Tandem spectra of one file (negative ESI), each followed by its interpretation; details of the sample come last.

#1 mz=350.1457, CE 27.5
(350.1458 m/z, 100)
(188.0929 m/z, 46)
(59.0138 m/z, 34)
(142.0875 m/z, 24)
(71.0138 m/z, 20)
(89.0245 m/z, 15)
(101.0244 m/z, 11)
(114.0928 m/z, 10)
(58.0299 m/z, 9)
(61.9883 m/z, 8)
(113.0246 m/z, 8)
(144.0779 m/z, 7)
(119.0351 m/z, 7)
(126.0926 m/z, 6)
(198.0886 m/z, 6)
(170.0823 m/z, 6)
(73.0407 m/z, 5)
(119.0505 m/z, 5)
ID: The ion is C14H24NO9-. Confidence 1.00.
Assigned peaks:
  58.0299 = C2H4NO-
  59.0138 = C2H3O2-
  71.0138 = C3H3O2-
  89.0245 = C3H5O3-
  101.0244 = C4H5O3-
  113.0246 = C5H5O3-
  114.0928 = C6H12NO-
  119.0351 = C4H7O4-
  119.0505 = C8H7O-
  126.0926 = C7H12NO-
  142.0875 = C7H12NO2-
  170.0823 = C8H12NO3- (C6H12O6 lost)
  188.0929 = C8H14NO4- (C6H10O5 lost)
  350.1458 = C14H24NO9- precursor

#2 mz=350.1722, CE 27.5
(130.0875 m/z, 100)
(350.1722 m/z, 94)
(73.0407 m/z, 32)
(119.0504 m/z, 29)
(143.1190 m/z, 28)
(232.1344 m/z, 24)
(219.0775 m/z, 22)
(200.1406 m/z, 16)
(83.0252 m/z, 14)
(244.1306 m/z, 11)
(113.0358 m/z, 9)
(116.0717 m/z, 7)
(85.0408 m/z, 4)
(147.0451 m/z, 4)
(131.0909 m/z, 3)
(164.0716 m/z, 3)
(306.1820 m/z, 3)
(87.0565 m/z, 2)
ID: The ion is C17H24N3O5-. Confidence 1.00.
Assigned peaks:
  73.0407 = C2H5N2O-
  83.0252 = C3H3N2O-
  113.0358 = C4H5N2O2-
  116.0717 = C5H10NO2-
  119.0504 = C8H7O-
  130.0875 = C6H12NO2-
  143.1190 = C7H15N2O-
  200.1406 = C9H18N3O2- (C8H6O3 lost)
  219.0775 = C11H11N2O3- (C6H13NO2 lost)
  232.1344 = C14H18NO2- (C3H6N2O3 lost)
  244.1306 = C10H18N3O4- (C7H6O lost)
  350.1722 = C17H24N3O5- precursor

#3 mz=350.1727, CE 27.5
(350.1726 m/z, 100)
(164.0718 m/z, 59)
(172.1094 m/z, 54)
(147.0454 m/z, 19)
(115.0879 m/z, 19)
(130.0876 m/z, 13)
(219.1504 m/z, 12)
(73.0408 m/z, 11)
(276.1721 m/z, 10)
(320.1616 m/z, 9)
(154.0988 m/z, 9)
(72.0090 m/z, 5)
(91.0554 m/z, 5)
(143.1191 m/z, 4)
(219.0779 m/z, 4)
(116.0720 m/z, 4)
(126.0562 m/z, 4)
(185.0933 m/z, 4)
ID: Likely formula C17H25N3O5 ([M-H]-, ion C17H24N3O5-). Confidence 0.89.
Assigned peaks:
  72.0090 = C2H2NO2-
  73.0408 = C2H5N2O-
  91.0554 = C7H7-
  115.0879 = C5H11N2O-
  116.0720 = C5H10NO2-
  126.0562 = C6H8NO2-
  130.0876 = C6H12NO2-
  143.1191 = C7H15N2O-
  147.0454 = C9H7O2-
  154.0988 = C7H12N3O- (C10H12O4 lost)
  164.0718 = C9H10NO2- (C8H14N2O3 lost)
  172.1094 = C7H14N3O2- (C10H10O3 lost)
  185.0933 = C8H13N2O3- (C9H11NO2 lost)
  219.0779 = C11H11N2O3- (C6H13NO2 lost)
  219.1504 = C13H19N2O- (C4H5NO4 lost)
  276.1721 = C15H22N3O2- (C2H2O3 lost)
  320.1616 = C16H22N3O4- (CH2O lost)
  350.1726 = C17H24N3O5- precursor
Structure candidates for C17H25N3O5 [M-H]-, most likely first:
  Val-Ser-Phe, CC(C)C(N)C(=O)NC(CO)C(=O)NC(Cc1ccccc1)C(=O)O, p=14%
  Ser-Val-Phe, CC(C)C(NC(=O)C(N)CO)C(=O)NC(Cc1ccccc1)C(=O)O, p=13%
  CCCC(N)C(=O)NC(CO)C(=O)NC(Cc1ccccc1)C(=O)O (in silico), p=3%
  CCCC(NC(=O)C(N)CO)C(=O)NC(Cc1ccccc1)C(=O)O (in silico), p=3%
  other, p=67%

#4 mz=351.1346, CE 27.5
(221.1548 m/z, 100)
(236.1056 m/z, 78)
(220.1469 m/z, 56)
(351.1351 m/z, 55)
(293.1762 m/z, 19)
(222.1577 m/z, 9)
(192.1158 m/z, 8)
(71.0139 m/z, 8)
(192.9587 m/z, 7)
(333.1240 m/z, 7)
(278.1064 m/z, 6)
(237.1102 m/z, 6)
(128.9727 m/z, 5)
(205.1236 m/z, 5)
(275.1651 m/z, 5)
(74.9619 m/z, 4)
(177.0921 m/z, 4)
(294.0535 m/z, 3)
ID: No confident match or formula.

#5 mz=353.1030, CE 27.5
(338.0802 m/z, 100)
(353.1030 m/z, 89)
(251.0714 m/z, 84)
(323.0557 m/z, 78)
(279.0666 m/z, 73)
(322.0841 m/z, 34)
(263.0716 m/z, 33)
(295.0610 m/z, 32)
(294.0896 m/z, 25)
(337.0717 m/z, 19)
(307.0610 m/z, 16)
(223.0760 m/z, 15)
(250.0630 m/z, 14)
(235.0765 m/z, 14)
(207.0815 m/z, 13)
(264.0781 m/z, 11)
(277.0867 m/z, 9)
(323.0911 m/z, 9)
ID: The ion is C20H17O6-. Confidence 1.00.
Assigned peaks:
  207.0815 = C15H11O- (C5H6O5 lost)
  223.0760 = C15H11O2- (C5H6O4 lost)
  235.0765 = C16H11O2- (C4H6O4 lost)
  251.0714 = C16H11O3- (C4H6O3 lost)
  263.0716 = C17H11O3- (C3H6O3 lost)
  277.0867 = C18H13O3- (C2H4O3 lost)
  279.0666 = C17H11O4- (C3H6O2 lost)
  294.0896 = C18H14O4-•
  295.0610 = C17H11O5- (C3H6O lost)
  307.0610 = C18H11O5- (C2H6O lost)
  337.0717 = C19H13O6- (CH4 lost)
  338.0802 = C19H14O6-•
  353.1030 = C20H17O6- precursor

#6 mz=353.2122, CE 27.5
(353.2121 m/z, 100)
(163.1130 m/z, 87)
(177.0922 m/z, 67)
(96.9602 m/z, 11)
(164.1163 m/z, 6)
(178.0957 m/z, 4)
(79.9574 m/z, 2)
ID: Likely formula C23H30O3 ([M-H]-, ion C23H29O3-). Class: Benzene and substituted derivatives. Confidence 1.00.
Assigned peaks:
  163.1130 = C11H15O- (C12H14O2 lost)
  177.0922 = C11H13O2- (C12H16O lost)
  353.2121 = C23H29O3- precursor
Structure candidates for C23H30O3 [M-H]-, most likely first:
  Cc1cc(Cc2cc(C)cc(C(C)(C)C=O)c2O)c(O)c(C(C)(C)C)c1 (in silico), p=10%
  Cc1cc(C(C)(C)C)cc(Cc2cc(C(C)(C)C)cc(C=O)c2O)c1O, p=9%
  Cc1cc(Cc2cc(C=O)cc(C(C)(C)C)c2O)c(O)c(C(C)(C)C)c1 (in silico), p=4%
  bis(3-tert-butyl-2-hydroxy-5-methylphenyl)methanone, Cc1cc(C(=O)c2cc(C)cc(C(C)(C)C)c2O)c(O)c(C(C)(C)C)c1, p=3%
  other, p=74%

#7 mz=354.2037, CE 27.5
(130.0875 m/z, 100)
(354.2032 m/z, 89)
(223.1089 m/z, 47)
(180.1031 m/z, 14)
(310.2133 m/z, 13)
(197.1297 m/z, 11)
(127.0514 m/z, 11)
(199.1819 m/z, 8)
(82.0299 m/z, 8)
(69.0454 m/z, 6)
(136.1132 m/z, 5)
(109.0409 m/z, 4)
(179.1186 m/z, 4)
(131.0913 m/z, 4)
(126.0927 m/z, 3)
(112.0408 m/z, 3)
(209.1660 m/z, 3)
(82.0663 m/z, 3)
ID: The ion is C17H28N3O5-. Confidence 1.00.
Assigned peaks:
  69.0454 = C3H5N2-
  82.0299 = C4H4NO-
  109.0409 = C5H5N2O-
  127.0514 = C5H7N2O2-
  130.0875 = C6H12NO2-
  136.1132 = C9H14N-
  179.1186 = C10H15N2O- (C7H13NO4 lost)
  180.1031 = C10H14NO2- (C7H14N2O3 lost)
  197.1297 = C10H17N2O2- (C7H11NO3 lost)
  199.1819 = C11H23N2O- (C6H5NO4 lost)
  223.1089 = C11H15N2O3- (C6H13NO2 lost)
  310.2133 = C16H28N3O3- (CO2 lost)
  354.2032 = C17H28N3O5- precursor

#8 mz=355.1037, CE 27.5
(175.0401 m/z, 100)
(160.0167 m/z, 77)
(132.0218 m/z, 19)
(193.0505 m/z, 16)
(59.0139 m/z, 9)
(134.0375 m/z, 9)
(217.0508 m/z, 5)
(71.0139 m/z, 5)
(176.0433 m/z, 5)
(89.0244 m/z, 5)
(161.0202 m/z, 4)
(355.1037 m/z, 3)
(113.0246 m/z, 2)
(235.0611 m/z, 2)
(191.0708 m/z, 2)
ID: Likely formula C16H20O9 ([M-H]-, ion C16H19O9-). Class: Cinnamic acids and derivatives. Confidence 1.00.
Assigned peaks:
  59.0139 = C2H3O2-
  71.0139 = C3H3O2-
  89.0244 = C3H5O3-
  175.0401 = C10H7O3- (C6H12O6 lost)
  193.0505 = C10H9O4- (C6H10O5 lost)
  217.0508 = C12H9O4- (C4H10O5 lost)
  355.1037 = C16H19O9- precursor
Structure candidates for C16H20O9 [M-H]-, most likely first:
  COc1cc(C=CC(=O)OC2C(O)OC(CO)C(O)C2O)ccc1O, p=47%
  HY-N2723, COc1cc(C=CC(=O)OCC2OC(O)C(O)C(O)C2O)ccc1O, p=4%
  Feruloyl Hexoside, COc1cc(C=CC(=O)OC2OC(CO)C(O)C(O)C2O)ccc1O, p=4%
  other, p=45%

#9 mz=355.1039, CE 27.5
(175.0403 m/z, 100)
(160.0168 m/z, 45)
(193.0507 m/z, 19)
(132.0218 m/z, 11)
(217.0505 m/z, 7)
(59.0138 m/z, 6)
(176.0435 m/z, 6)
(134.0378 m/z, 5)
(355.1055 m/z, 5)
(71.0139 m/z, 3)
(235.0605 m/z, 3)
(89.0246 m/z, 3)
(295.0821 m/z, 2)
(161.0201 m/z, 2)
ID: Likely formula C16H20O9 ([M-H]-, ion C16H19O9-). Class: Cinnamic acids and derivatives. Confidence 1.00.
Assigned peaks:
  59.0138 = C2H3O2-
  175.0403 = C10H7O3- (C6H12O6 lost)
  193.0507 = C10H9O4- (C6H10O5 lost)
  217.0505 = C12H9O4- (C4H10O5 lost)
  355.1055 = C16H19O9- precursor
Structure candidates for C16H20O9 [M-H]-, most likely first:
  COc1cc(C=CC(=O)OC2C(O)OC(CO)C(O)C2O)ccc1O, p=47%
  HY-N2723, COc1cc(C=CC(=O)OCC2OC(O)C(O)C(O)C2O)ccc1O, p=4%
  Feruloyl Hexoside, COc1cc(C=CC(=O)OC2OC(CO)C(O)C(O)C2O)ccc1O, p=4%
  other, p=45%

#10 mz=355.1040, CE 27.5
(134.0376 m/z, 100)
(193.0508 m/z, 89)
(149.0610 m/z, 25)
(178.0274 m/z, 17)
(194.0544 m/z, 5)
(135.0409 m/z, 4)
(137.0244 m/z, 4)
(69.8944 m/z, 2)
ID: [M-H]- of C16H20O9: Feruloyl Hexoside, COc1cc(C=CC(=O)OC2OC(CO)C(O)C(O)C2O)ccc1O, or an isomer much like it. Class: Cinnamic acids and derivatives. Confidence 0.94.
Assigned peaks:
  134.0376 = C8H6O2-•
  137.0244 = C7H5O3-
  149.0610 = C9H9O2-
  178.0274 = C9H6O4-•
  193.0508 = C10H9O4- (C6H10O5 lost)
Structure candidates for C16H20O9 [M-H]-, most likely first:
  Feruloyl Hexoside, COc1cc(C=CC(=O)OC2OC(CO)C(O)C(O)C2O)ccc1O, p=41%
  other, p=59%

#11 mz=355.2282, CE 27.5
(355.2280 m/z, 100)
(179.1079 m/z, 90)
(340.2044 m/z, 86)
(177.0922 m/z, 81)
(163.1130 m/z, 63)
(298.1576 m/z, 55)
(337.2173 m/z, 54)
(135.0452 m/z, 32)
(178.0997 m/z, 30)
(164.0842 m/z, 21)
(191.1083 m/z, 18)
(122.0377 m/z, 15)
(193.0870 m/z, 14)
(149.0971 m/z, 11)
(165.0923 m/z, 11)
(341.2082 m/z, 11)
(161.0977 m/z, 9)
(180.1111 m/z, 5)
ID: Likely formula C23H32O3 ([M-H]-, ion C23H31O3-). Confidence 0.99.
Assigned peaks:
  122.0377 = C7H6O2-•
  135.0452 = C8H7O2-
  149.0971 = C10H13O-
  161.0977 = C11H13O- (C12H18O2 lost)
  163.1130 = C11H15O- (C12H16O2 lost)
  164.0842 = C10H12O2-•
  165.0923 = C10H13O2- (C13H18O lost)
  177.0922 = C11H13O2- (C12H18O lost)
  178.0997 = C11H14O2-•
  179.1079 = C11H15O2- (C12H16O lost)
  191.1083 = C12H15O2- (C11H16O lost)
  193.0870 = C11H13O3- (C12H18 lost)
  298.1576 = C19H22O3-•
  337.2173 = C23H29O2- (H2O lost)
  340.2044 = C22H28O3-•
  355.2280 = C23H31O3- precursor

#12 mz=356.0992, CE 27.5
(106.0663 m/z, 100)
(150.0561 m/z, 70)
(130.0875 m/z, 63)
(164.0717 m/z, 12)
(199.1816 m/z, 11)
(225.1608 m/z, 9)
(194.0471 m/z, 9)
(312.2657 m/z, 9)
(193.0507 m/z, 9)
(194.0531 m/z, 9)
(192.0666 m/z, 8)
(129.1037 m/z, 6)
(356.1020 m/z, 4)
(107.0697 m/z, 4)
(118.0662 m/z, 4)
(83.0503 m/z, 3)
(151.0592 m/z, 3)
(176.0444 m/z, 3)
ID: Likely formula C15H19NO9 ([M-H]-, ion C15H18NO9-). Confidence 0.92.
Assigned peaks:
  106.0663 = C7H8N-
  130.0875 = C6H12NO2-
  150.0561 = C8H8NO2-
  164.0717 = C9H10NO2- (C6H8O7 lost)
  192.0666 = C10H10NO3- (C5H8O6 lost)
  193.0507 = C10H9O4- (C5H9NO5 lost)
  194.0471 = C9H8NO4- (C6H10O5 lost)
  356.1020 = C15H18NO9- precursor

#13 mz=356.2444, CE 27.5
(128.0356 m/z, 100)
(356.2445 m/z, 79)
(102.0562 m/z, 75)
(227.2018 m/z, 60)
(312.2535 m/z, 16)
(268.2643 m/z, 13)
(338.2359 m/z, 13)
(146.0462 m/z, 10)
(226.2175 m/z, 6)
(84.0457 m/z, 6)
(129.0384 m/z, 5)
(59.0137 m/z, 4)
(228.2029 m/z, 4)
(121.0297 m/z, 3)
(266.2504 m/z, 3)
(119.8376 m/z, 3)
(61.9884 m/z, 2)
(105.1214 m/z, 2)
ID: The ion is C19H34NO5-. Class: Carboxylic acids and derivatives. Confidence 1.00.
Assigned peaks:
  84.0457 = C4H6NO-
  102.0562 = C4H8NO2-
  128.0356 = C5H6NO3-
  146.0462 = C5H8NO4-
  226.2175 = C14H28NO- (C5H6O4 lost)
  227.2018 = C14H27O2- (C5H7NO3 lost)
  268.2643 = C17H34NO- (C2O4 lost)
  356.2445 = C19H34NO5- precursor

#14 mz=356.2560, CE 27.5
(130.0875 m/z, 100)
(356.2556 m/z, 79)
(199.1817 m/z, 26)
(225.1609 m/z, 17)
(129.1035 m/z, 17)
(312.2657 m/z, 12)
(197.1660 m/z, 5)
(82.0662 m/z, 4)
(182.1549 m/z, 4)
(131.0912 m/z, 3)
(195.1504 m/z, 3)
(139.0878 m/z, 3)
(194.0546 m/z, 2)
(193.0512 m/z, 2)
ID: Likely formula C18H35N3O4 ([M-H]-, ion C18H34N3O4-). Confidence 0.98.
Assigned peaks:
  129.1035 = C6H13N2O-
  130.0875 = C6H12NO2-
  197.1660 = C11H21N2O- (C7H13NO3 lost)
  199.1817 = C11H23N2O- (C7H11NO3 lost)
  225.1609 = C12H21N2O2- (C6H13NO2 lost)
  312.2657 = C17H34N3O2- (CO2 lost)
  356.2556 = C18H34N3O4- precursor

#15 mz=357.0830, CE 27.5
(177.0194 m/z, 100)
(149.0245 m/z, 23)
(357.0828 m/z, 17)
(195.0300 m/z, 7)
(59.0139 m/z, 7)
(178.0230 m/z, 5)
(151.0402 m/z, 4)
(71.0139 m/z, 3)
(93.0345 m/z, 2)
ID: Likely formula C15H18O10 ([M-H]-, ion C15H17O10-). Confidence 0.98.
Assigned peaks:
  59.0139 = C2H3O2-
  149.0245 = C8H5O3-
  151.0402 = C8H7O3-
  177.0194 = C9H5O4- (C6H12O6 lost)
  195.0300 = C9H7O5- (C6H10O5 lost)
  357.0828 = C15H17O10- precursor

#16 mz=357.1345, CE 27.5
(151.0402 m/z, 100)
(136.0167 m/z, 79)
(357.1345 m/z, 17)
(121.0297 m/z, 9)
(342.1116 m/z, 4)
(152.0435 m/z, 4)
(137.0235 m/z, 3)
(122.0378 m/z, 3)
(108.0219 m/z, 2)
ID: [M-H]-, C20H22O6, COc1cc(C2OCC3C(c4ccc(O)c(OC)c4)OCC23)ccc1O, pinoresinol [level 2]. Compound class: Lignans, neolignans and related compounds > Furanoid lignans.
Assigned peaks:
  121.0297 = C7H5O2- (piece *c1ccc(O)c(OC)c1)
  136.0167 = C7H4O3-•
  151.0402 = C8H7O3-
  357.1345 = C20H21O6- precursor

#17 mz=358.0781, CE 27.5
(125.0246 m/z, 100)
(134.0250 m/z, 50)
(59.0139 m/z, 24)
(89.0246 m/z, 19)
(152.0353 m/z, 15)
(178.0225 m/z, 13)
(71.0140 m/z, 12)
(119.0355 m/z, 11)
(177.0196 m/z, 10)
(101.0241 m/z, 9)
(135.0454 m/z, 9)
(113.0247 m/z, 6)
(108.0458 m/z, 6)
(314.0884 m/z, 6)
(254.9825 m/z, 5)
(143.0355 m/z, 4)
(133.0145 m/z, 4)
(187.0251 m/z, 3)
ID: Likely formula C14H17NO10 ([M-H]-, ion C14H16NO10-). Confidence 0.97.
Assigned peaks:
  59.0139 = C2H3O2-
  71.0140 = C3H3O2-
  89.0246 = C3H5O3-
  101.0241 = C4H5O3-
  108.0458 = C6H6NO-
  113.0247 = C5H5O3-
  119.0355 = C4H7O4-
  125.0246 = C6H5O3-
  134.0250 = C7H4NO2-
  135.0454 = C8H7O2-
  152.0353 = C7H6NO3-
  177.0196 = C9H5O4- (C5H11NO6 lost)
  314.0884 = C13H16NO8- (CO2 lost)
Structure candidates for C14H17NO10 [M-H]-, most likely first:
  Triglochinin, N#CC(OC1OC(CO)C(O)C(O)C1O)=C(C=CC(=O)O)CC(=O)O, p=21%
  N#CC(=CC=C(CC(=O)O)C(=O)O)OC1OC(CO)C(O)C(O)C1O, p=16%
  other, p=63%

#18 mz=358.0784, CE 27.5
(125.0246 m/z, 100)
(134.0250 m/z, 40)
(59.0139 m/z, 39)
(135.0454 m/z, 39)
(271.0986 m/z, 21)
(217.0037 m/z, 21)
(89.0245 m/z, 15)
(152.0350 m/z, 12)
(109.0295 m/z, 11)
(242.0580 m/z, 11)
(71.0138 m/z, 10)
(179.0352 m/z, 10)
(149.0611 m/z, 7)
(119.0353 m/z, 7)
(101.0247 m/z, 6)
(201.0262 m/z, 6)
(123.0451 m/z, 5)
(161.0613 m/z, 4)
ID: Likely formula C14H17NO10 ([M-H]-, ion C14H16NO10-). Confidence 0.96.
Assigned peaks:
  59.0139 = C2H3O2-
  71.0138 = C3H3O2-
  89.0245 = C3H5O3-
  101.0247 = C4H5O3-
  109.0295 = C6H5O2-
  119.0353 = C4H7O4-
  123.0451 = C7H7O2-
  125.0246 = C6H5O3-
  134.0250 = C7H4NO2-
  135.0454 = C8H7O2-
  149.0611 = C9H9O2-
  152.0350 = C7H6NO3-
  161.0613 = C10H9O2- (C4H7NO8 lost)
  179.0352 = C9H7O4- (C5H9NO6 lost)
  201.0262 = C4H9O9- (C10H7NO lost)
Structure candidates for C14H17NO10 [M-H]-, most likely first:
  Triglochinin, N#CC(OC1OC(CO)C(O)C(O)C1O)=C(C=CC(=O)O)CC(=O)O, p=21%
  N#CC(=CC=C(CC(=O)O)C(=O)O)OC1OC(CO)C(O)C(O)C1O, p=16%
  other, p=63%

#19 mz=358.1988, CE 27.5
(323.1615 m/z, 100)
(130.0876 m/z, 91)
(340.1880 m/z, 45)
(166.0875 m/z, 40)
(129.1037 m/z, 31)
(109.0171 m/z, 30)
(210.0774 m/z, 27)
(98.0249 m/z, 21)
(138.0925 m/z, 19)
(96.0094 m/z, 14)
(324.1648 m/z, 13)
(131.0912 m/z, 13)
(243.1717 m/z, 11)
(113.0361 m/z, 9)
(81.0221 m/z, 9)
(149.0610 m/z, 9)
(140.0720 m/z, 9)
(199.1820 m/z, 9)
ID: Likely formula C16H29N3O6 ([M-H]-, ion C16H28N3O6-). Class: Polypeptides. Confidence 0.96.
Assigned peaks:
  96.0094 = C4H2NO2-
  98.0249 = C4H4NO2-
  109.0171 = C5H3NO2-•
  113.0361 = C4H5N2O2-
  129.1037 = C6H13N2O-
  130.0876 = C6H12NO2-
  138.0925 = C8H12NO-
  140.0720 = C7H10NO2-
  149.0610 = C9H9O2-
  166.0875 = C9H12NO2- (C7H16N2O4 lost)
  199.1820 = C11H23N2O- (C5H5NO5 lost)
  210.0774 = C10H12NO4- (C6H16N2O2 lost)
  243.1717 = C12H23N2O3- (C4H5NO3 lost)
  323.1615 = C16H23N2O5- (H2O + NH3 lost)
  340.1880 = C16H26N3O5- (H2O lost)
Structure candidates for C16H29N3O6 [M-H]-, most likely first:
  Asp-Ile-Leu, CCC(C)C(NC(=O)C(N)CC(=O)O)C(=O)NC(CC(C)C)C(=O)O, p=8%
  Asp-Ile-Ile, CCC(C)C(NC(=O)C(NC(=O)C(N)CC(=O)O)C(C)CC)C(=O)O, p=6%
  Asp-Leu-Ile, CCC(C)C(NC(=O)C(CC(C)C)NC(=O)C(N)CC(=O)O)C(=O)O, p=6%
  other, p=80%

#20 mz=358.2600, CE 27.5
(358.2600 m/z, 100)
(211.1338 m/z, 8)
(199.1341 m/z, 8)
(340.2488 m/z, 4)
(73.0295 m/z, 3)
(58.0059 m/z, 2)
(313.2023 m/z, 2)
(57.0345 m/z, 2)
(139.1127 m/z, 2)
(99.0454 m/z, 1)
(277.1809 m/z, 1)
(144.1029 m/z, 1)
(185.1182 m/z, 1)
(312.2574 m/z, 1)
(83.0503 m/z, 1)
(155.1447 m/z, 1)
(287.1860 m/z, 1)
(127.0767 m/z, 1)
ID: The ion is C19H36NO5-. Confidence 0.98.
Assigned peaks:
  57.0345 = C3H5O-
  73.0295 = C3H5O2-
  83.0503 = C5H7O-
  99.0454 = C5H7O2-
  127.0767 = C7H11O2-
  139.1127 = C9H15O-
  144.1029 = C7H14NO2-
  155.1447 = C10H19O-
  185.1182 = C10H17O3- (C9H19NO2 lost)
  199.1341 = C11H19O3- (C8H17NO2 lost)
  211.1338 = C12H19O3- (C7H17NO2 lost)
  277.1809 = C17H25O3- (C2H11NO2 lost)
  313.2023 = C17H29O5- (C2H7N lost)
  358.2600 = C19H36NO5- precursor

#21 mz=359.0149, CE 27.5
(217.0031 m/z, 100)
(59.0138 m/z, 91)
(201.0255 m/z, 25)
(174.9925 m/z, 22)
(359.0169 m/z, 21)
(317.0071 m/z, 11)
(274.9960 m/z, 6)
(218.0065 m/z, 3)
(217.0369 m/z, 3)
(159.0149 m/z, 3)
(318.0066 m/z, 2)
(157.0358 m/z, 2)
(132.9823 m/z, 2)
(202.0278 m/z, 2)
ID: Unknown.

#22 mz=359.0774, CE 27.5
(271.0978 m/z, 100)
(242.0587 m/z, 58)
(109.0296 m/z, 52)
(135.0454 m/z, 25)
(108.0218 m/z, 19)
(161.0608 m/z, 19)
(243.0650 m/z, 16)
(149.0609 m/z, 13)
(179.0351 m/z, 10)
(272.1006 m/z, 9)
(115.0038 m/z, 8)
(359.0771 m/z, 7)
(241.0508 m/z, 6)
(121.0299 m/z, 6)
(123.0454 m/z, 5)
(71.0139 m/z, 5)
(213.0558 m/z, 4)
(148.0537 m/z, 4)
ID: Likely formula C18H16O8 ([M-H]-, ion C18H15O8-). Class: Stilbenes. Confidence 1.00.
Assigned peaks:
  71.0139 = C3H3O2-
  108.0218 = C6H4O2-•
  109.0296 = C6H5O2-
  115.0038 = C4H3O4-
  121.0299 = C7H5O2-
  123.0454 = C7H7O2-
  135.0454 = C8H7O2-
  149.0609 = C9H9O2-
  161.0608 = C10H9O2- (C8H6O6 lost)
  179.0351 = C9H7O4- (C9H8O4 lost)
  213.0558 = C13H9O3- (C5H6O5 lost)
  241.0508 = C14H9O4- (C4H6O4 lost)
  242.0587 = C14H10O4-•
  271.0978 = C16H15O4- (C2O4 lost)
  359.0771 = C18H15O8- precursor
Structure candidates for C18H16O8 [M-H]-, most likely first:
  O=C(O)C1C(C(=O)O)C(c2ccc(O)c(O)c2)C1c1ccc(O)c(O)c1 (in silico), p=16%
  O=C(O)C1C(c2ccc(O)c(O)c2)C(C(=O)O)C1c1ccc(O)c(O)c1, p=9%
  other, p=75%

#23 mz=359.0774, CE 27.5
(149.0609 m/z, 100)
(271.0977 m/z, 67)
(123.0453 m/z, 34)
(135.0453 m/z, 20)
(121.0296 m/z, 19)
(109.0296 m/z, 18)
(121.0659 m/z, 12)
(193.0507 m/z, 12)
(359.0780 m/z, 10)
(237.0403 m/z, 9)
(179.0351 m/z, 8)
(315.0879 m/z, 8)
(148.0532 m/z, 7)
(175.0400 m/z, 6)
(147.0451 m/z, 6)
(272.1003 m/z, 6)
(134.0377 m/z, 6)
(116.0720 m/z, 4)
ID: Likely formula C18H16O8 ([M-H]-, ion C18H15O8-). Confidence 0.99.
Assigned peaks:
  109.0296 = C6H5O2-
  121.0296 = C7H5O2-
  121.0659 = C8H9O-
  123.0453 = C7H7O2-
  135.0453 = C8H7O2-
  147.0451 = C9H7O2-
  149.0609 = C9H9O2-
  175.0400 = C10H7O3- (C8H8O5 lost)
  179.0351 = C9H7O4- (C9H8O4 lost)
  193.0507 = C10H9O4- (C8H6O4 lost)
  237.0403 = C11H9O6- (C7H6O2 lost)
  271.0977 = C16H15O4- (C2O4 lost)
  315.0879 = C17H15O6- (CO2 lost)
  359.0780 = C18H15O8- precursor

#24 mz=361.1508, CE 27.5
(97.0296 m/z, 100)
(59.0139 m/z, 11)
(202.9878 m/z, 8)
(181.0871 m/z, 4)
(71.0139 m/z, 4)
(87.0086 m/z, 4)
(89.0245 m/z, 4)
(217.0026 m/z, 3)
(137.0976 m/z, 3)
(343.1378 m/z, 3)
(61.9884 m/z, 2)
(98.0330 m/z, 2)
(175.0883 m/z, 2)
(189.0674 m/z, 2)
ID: Likely formula C16H26O9 ([M-H]-, ion C16H25O9-). Confidence 0.96.
Assigned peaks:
  59.0139 = C2H3O2-
  97.0296 = C5H5O2-
  181.0871 = C10H13O3- (C6H12O6 lost)

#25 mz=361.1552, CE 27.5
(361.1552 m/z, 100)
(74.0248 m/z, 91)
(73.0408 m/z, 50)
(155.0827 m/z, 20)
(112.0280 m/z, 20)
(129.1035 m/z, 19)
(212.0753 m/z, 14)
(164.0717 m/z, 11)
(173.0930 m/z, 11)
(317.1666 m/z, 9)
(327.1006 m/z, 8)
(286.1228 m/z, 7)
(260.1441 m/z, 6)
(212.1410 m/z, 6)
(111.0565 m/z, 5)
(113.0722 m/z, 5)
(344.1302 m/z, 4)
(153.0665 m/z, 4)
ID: Likely formula C14H26N4O5S ([M-H]-, ion C14H25N4O5S-). Confidence 0.99.
Assigned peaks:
  73.0408 = C2H5N2O-
  74.0248 = C2H4NO2-
  111.0565 = C5H7N2O-
  112.0280 = C4H4N2O2-•
  113.0722 = C5H9N2O-
  129.1035 = C6H13N2O-
  153.0665 = C7H9N2O2-
  155.0827 = C7H11N2O2-
  164.0717 = C9H10NO2- (C5H15N3O3S lost)
  173.0930 = C7H13N2O3- (C7H12N2O2S lost)
  212.0753 = C10H14NO2S- (C4H11N3O3 lost)
  212.1410 = C10H18N3O2- (C4H7NO3S lost)
  260.1441 = C11H22N3O2S- (C3H3NO3 lost)
  286.1228 = C12H20N3O3S- (C2H5NO2 lost)
  317.1666 = C13H25N4O3S- (CO2 lost)
  344.1302 = C14H22N3O5S- (NH3 lost)
  361.1552 = C14H25N4O5S- precursor
Structure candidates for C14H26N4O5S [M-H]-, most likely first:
  CSCCC(NC(=O)CN)C(=O)NC(C(=O)NCC(=O)O)C(C)C (in silico), p=24%
  other, p=76%

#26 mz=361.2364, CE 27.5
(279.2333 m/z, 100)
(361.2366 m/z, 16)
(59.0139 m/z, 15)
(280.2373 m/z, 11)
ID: No annotation.

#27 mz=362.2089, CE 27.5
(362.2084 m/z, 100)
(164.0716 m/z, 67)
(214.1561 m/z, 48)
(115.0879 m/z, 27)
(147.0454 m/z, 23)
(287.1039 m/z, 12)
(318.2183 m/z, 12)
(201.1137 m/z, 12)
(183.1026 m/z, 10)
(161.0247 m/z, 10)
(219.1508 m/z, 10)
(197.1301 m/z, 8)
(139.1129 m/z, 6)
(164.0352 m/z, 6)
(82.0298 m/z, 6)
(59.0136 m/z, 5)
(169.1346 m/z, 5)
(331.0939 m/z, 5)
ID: The ion is C19H28N3O4-. Class: Polypeptides. Confidence 1.00.
Assigned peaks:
  59.0136 = C2H3O2-
  82.0298 = C4H4NO-
  115.0879 = C5H11N2O-
  139.1129 = C9H15O-
  147.0454 = C9H7O2-
  161.0247 = C9H5O3-
  164.0352 = C8H6NO3- (C11H22N2O lost)
  164.0716 = C9H10NO2- (C10H18N2O2 lost)
  169.1346 = C9H17N2O- (C10H11NO3 lost)
  183.1026 = C10H15O3- (C9H13N3O lost)
  197.1301 = C10H17N2O2- (C9H11NO2 lost)
  201.1137 = C10H17O4- (C9H11N3 lost)
  214.1561 = C10H20N3O2- (C9H8O2 lost)
  219.1508 = C13H19N2O- (C6H9NO3 lost)
  362.2084 = C19H28N3O4- precursor

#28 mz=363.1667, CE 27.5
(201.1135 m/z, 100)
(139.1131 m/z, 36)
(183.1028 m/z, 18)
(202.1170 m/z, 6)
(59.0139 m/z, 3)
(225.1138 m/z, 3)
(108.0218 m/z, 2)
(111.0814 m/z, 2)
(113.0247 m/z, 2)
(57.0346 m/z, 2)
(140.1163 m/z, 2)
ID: Level 3: related to the [M-H]- ion of [(2S,3R,4S,5S,6R)-3,4,5-trihydroxy-6-(hydroxymethyl)oxan-2-yl] (2E,6E)-8-hydroxy-2,6-dimethylocta-2,6-dienoate, CC(=CCO)CCC=C(C)C(=O)OC1OC(CO)C(O)C(O)C1O, with +H2O (+18.0106 Da). That gives C16H27O9-. Probably water added: a hydrated form, or a less dehydrated ion of the same compound; the site is not known. The formula is firmer than the structure.
Assigned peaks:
  59.0139 = C2H3O2-
  139.1131 = C9H15O-
  183.1028 = C10H15O3- (C6H12O6 lost)
  201.1135 = C10H17O4- (C6H10O5 lost)

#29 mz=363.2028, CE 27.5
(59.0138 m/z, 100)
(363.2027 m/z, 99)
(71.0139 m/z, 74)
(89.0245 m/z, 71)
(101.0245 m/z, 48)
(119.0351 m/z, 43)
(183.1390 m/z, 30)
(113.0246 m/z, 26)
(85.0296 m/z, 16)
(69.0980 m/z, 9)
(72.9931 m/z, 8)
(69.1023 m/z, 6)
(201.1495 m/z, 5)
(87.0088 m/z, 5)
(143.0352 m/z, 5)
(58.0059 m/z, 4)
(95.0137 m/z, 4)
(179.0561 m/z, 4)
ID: The ion is C17H31O8-. Class: Fatty Acyls. Confidence 1.00.
Assigned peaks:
  59.0138 = C2H3O2-
  71.0139 = C3H3O2-
  72.9931 = C2HO3-
  85.0296 = C4H5O2-
  87.0088 = C3H3O3-
  89.0245 = C3H5O3-
  95.0137 = C5H3O2-
  101.0245 = C4H5O3-
  113.0246 = C5H5O3-
  119.0351 = C4H7O4-
  143.0352 = C6H7O4-
  183.1390 = C11H19O2- (C6H12O6 lost)
  201.1495 = C11H21O3- (C6H10O5 lost)
  363.2027 = C17H31O8- precursor
